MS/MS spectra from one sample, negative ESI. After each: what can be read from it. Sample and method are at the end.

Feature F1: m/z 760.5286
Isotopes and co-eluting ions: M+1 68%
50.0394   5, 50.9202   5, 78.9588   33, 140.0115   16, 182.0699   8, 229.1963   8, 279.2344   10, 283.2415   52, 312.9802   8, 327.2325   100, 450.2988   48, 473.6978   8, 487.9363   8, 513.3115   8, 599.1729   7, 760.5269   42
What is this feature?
C44H75NO7P-; most likely C44H76NO7P as [M-H]-. No structure assigned. Observed at 18.1 min. Energy setting: 30.
Peaks: 760.5269 precursor | 450.2988 C22H45NO6P- | 327.2325 C22H31O2- | 229.1963 C17H25- | 140.0115 C2H7NO4P- | 78.9588 O3P-

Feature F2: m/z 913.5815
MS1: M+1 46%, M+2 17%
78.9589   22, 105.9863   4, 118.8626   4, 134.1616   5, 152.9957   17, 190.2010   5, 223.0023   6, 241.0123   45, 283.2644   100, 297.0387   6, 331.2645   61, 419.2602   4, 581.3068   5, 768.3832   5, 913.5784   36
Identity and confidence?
Fragments are those of a phosphatidylinositol. Mass fits PI 18:0_22:4, C49H87O13P, as [M-H]-. Observed at 18.2 min. Energy setting: 30.
Peaks: 913.5784 precursor | 419.2602 C28H35O3- | 331.2645 C22H35O2- | 297.0387 C9H14O9P- | 283.2644 C18H35O2- | 241.0123 C6H10O8P- | 152.9957 C3H6O5P- | 78.9589 O3P-

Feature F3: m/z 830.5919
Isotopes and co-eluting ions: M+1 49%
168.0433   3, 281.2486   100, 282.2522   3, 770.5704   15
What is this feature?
PC 18:1_18:1, C44H84NO8P, [M+HCOO]-; phosphatidylcholine by its class-specific fragments. Observed at 18.3 min. Energy setting: 30.
Peaks: 770.5704 C43H81NO8P- (loss of C2H4O2) | 281.2486 C18H33O2-

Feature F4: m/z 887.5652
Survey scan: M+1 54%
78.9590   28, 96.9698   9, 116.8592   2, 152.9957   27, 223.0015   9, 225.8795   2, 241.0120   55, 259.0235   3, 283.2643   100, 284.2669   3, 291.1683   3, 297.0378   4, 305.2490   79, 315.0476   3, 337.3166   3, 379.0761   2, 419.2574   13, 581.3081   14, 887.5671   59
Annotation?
phosphatidylinositol; PI 18:0_20:3; C47H85O13P; [M-H]-. Observed at 18.2 min. Energy setting: 30.
Peaks: 887.5671 precursor | 581.3081 C27H50O11P- | 419.2574 C21H40O6P- | 305.2490 C20H33O2- | 297.0378 C9H14O9P- | 283.2643 C18H35O2- | 241.0120 C6H10O8P- | 223.0015 C6H8O7P- | 152.9957 C3H6O5P- | 96.9698 H2O4P- | 78.9590 O3P-

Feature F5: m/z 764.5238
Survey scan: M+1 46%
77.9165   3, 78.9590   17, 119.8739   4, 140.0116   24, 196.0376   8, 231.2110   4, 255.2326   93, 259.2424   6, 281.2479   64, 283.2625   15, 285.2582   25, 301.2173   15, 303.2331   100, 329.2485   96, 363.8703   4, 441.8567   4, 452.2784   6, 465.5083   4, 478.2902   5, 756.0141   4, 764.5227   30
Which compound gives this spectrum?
Fragments are those of a phosphatidylethanolamine. Mass fits PE 38:5, C43H76NO8P, as [M-H]-. Observed at 18.3 min. Energy setting: 30.
Peaks: 764.5227 precursor | 452.2784 C21H43NO7P- | 329.2485 C22H33O2- | 303.2331 C20H31O2- | 301.2173 C20H29O2- | 285.2582 C21H33- | 281.2479 C18H33O2- | 259.2424 C19H31- | 255.2326 C16H31O2- | 196.0376 C5H11NO5P- | 140.0116 C2H7NO4P- | 78.9590 O3P-

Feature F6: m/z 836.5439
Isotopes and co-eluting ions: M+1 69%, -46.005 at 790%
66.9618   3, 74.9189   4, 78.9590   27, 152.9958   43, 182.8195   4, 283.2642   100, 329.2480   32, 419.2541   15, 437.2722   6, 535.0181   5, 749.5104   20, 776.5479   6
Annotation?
Level 3: PS 18:0_22:5 | C46H80NO10P | [M-H]-. Double-bond positions are not determined. Observed at 18.4 min. Energy setting: 30.
Peaks: 749.5104 C43H74O8P- (loss of C3H5NO2) | 329.2480 C22H33O2- | 283.2642 C18H35O2- | 152.9958 C3H6O5P- | 78.9590 O3P-

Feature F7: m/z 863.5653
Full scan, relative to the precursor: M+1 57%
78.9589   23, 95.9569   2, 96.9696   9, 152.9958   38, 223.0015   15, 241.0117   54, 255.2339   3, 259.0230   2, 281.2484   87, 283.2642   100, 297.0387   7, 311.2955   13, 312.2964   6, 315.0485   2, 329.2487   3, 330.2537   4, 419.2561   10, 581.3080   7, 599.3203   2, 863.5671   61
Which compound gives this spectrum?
Lipid: PI 18:0_18:1 (C45H85O13P, [M-H]-). Observed at 18.2 min. Energy setting: 30.
Peaks: 863.5671 precursor | 581.3080 C27H50O11P- | 419.2561 C21H40O6P- | 311.2955 C20H39O2- | 297.0387 C9H14O9P- | 283.2642 C18H35O2- | 281.2484 C18H33O2- | 241.0117 C6H10O8P- | 223.0015 C6H8O7P- | 152.9958 C3H6O5P- | 96.9696 H2O4P- | 78.9589 O3P-

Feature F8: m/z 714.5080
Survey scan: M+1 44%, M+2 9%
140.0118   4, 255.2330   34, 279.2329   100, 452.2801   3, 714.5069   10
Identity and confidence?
[M-H]- of PE 16:0_18:2, C39H74NO8P (rule-based lipid annotation). Observed at 18.1 min. Energy setting: 30.
Peaks: 714.5069 precursor | 279.2329 C18H31O2- | 255.2330 C16H31O2-

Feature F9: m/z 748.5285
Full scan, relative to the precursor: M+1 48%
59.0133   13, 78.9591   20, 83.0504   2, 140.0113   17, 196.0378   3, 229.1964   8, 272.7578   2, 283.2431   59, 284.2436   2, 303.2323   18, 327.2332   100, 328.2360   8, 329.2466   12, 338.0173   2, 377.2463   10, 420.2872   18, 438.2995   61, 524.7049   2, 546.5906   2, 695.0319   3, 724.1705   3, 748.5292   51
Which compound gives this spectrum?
Tentative: PE O-38:6 (C43H76NO7P, [M-H]-). Sum composition; the individual chains are not resolved. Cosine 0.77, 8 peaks. Observed at 18.1 min. Energy setting: 30.
Peaks: 748.5292 precursor | 438.2995 C21H45NO6P- | 420.2872 C21H43NO5P- | 327.2332 C22H31O2- | 283.2431 C21H31- | 229.1964 C17H25-

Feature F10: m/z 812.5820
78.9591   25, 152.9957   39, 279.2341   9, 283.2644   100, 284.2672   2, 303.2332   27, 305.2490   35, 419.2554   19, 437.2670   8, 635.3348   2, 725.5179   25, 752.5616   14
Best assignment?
C45H83NO9P-; most likely C44H82NO7P as [M+HCOO]-. No structure assigned. Observed at 18.1 min. Energy setting: 30.
Peaks: 752.5616 C43H79NO7P- (loss of C2H4O2) | 437.2670 C21H42O7P- | 419.2554 C21H40O6P- | 305.2490 C20H33O2- | 303.2332 C20H31O2- | 283.2644 C18H35O2- | 152.9957 C3H6O5P- | 78.9591 O3P-

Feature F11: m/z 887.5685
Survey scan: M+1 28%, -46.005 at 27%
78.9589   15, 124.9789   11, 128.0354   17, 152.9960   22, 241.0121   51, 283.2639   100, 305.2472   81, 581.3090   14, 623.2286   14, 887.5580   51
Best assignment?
[M-H]- of PI 18:0_20:3, C47H85O13P (rule-based lipid annotation). Observed at 18.4 min. Energy setting: 30.
Peaks: 887.5580 precursor | 581.3090 C27H50O11P- | 283.2639 C18H35O2- | 241.0121 C6H10O8P- | 152.9960 C3H6O5P- | 78.9589 O3P-

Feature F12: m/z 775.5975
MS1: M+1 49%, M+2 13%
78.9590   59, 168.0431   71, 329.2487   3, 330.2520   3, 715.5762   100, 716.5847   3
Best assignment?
sphingomyelin; SM 36:1;O2; C41H83N2O6P; [M+HCOO]-. Observed at 18.2 min. Energy setting: 30.
Peaks: 715.5762 C40H80N2O6P- (loss of C2H4O2) | 168.0431 C4H11NO4P- | 78.9590 O3P-

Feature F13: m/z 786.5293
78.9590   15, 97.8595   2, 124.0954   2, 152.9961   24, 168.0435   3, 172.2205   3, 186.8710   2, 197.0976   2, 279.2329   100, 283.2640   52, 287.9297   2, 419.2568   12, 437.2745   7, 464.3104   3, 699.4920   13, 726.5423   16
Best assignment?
The ion is C42H77NO10P-. Class: Glycerophospholipids. Observed at 18.1 min. Energy setting: 30.
Peaks: 419.2568 C21H40O6P- | 283.2640 C18H35O2- | 279.2329 C18H31O2- | 152.9961 C3H6O5P- | 78.9590 O3P-

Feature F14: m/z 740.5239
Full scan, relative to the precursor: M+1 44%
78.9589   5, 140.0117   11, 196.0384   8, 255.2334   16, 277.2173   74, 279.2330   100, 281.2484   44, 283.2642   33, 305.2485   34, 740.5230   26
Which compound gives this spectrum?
Level 3: PE 36:3 | C41H76NO8P | [M-H]-. Sum composition; the individual chains are not resolved. Observed at 18.2 min. Energy setting: 30.
Peaks: 740.5230 precursor | 305.2485 C20H33O2- | 283.2642 C18H35O2- | 281.2484 C18H33O2- | 279.2330 C18H31O2- | 277.2173 C18H29O2- | 255.2334 C16H31O2- | 196.0384 C5H11NO5P- | 140.0117 C2H7NO4P- | 78.9589 O3P-

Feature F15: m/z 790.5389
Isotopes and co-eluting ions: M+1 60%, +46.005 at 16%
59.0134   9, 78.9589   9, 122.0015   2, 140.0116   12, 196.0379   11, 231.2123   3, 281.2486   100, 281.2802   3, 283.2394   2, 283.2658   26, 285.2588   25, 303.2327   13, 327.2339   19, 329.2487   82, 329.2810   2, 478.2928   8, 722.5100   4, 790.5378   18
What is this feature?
Head-group and chain ions give phosphatidylethanolamine: PE 18:1_22:5, C45H78NO8P, [M-H]-. Double-bond positions are not determined. Observed at 18.3 min. Energy setting: 30.
Peaks: 790.5378 precursor | 478.2928 C23H45NO7P- | 329.2487 C22H33O2- | 327.2339 C22H31O2- | 303.2327 C20H31O2- | 285.2588 C21H33- | 281.2486 C18H33O2- | 196.0379 C5H11NO5P- | 140.0116 C2H7NO4P- | 78.9589 O3P- | 59.0134 C2H3O2-

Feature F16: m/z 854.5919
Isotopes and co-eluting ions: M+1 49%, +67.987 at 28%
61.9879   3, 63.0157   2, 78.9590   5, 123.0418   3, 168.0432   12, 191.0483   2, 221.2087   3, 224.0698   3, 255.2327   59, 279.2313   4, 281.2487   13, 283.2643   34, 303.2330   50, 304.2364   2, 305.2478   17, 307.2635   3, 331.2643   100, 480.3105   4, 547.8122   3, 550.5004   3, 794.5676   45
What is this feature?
Fragments are those of a phosphatidylcholine. Mass fits PC 38:4, C46H84NO8P, as [M+HCOO]-. Observed at 18.1 min. Energy setting: 30.
Peaks: 331.2643 C22H35O2- | 305.2478 C20H33O2- | 303.2330 C20H31O2- | 283.2643 C18H35O2- | 281.2487 C18H33O2- | 255.2327 C16H31O2- | 168.0432 C4H11NO4P- | 78.9590 O3P-

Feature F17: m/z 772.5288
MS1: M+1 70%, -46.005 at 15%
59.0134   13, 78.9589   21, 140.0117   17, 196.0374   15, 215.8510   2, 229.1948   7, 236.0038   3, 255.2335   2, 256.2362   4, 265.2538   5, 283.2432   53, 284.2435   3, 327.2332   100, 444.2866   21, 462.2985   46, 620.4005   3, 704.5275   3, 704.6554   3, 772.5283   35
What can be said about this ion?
The ion is C45H75NO7P-. Observed at 18.2 min. Energy setting: 30.
Peaks: 772.5283 precursor | 462.2985 C23H45NO6P- | 327.2332 C22H31O2- | 283.2432 C21H31- | 265.2538 C18H33O- | 196.0374 C5H11NO5P- | 140.0117 C2H7NO4P- | 78.9589 O3P- | 59.0134 C2H3O2-

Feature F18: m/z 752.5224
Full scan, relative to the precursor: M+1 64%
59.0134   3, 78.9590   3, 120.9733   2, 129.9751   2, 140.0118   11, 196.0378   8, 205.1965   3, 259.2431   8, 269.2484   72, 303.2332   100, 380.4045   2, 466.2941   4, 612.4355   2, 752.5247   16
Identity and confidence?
Level 3: PE 17:0_20:4 | C42H76NO8P | [M-H]-. Chain lengths come from the fragments; sn-positions and double-bond positions are open. Observed at 18.1 min. Energy setting: 30.
Peaks: 752.5247 precursor | 466.2941 C22H45NO7P- | 303.2332 C20H31O2- | 269.2484 C17H33O2- | 259.2431 C19H31- | 196.0378 C5H11NO5P- | 140.0118 C2H7NO4P-

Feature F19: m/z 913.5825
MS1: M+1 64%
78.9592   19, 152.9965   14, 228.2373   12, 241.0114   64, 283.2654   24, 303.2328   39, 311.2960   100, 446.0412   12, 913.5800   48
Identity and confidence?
Head-group and chain ions give phosphatidylinositol: PI 20:0_20:4, C49H87O13P, [M-H]-. Double-bond positions are not determined. Observed at 18.4 min. Energy setting: 30.
Peaks: 913.5800 precursor | 311.2960 C20H39O2- | 303.2328 C20H31O2- | 241.0114 C6H10O8P- | 152.9965 C3H6O5P- | 78.9592 O3P-

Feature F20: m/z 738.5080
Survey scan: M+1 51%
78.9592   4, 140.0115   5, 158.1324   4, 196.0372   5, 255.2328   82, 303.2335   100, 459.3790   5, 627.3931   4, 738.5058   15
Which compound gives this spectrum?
Level 3: PE 16:0_20:4 | C41H74NO8P | [M-H]-. Double-bond positions are not determined. Observed at 18.1 min. Energy setting: 30.
Peaks: 738.5058 precursor | 303.2335 C20H31O2- | 255.2328 C16H31O2- | 196.0372 C5H11NO5P- | 140.0115 C2H7NO4P-

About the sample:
MS platform: Thermo Q Exactive Orbitrap
Study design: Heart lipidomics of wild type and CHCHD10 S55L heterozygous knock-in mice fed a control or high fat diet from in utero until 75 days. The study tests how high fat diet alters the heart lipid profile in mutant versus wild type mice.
Method: negative mode
Run type: pooled QC
Run details: genotype: CHCHD10 S55L Het; treatment: High Fat Diet; chromatography: Reversed phase; Imtakt Cadenza CD-C18 (150 x 2.1mm, 3um)
Study: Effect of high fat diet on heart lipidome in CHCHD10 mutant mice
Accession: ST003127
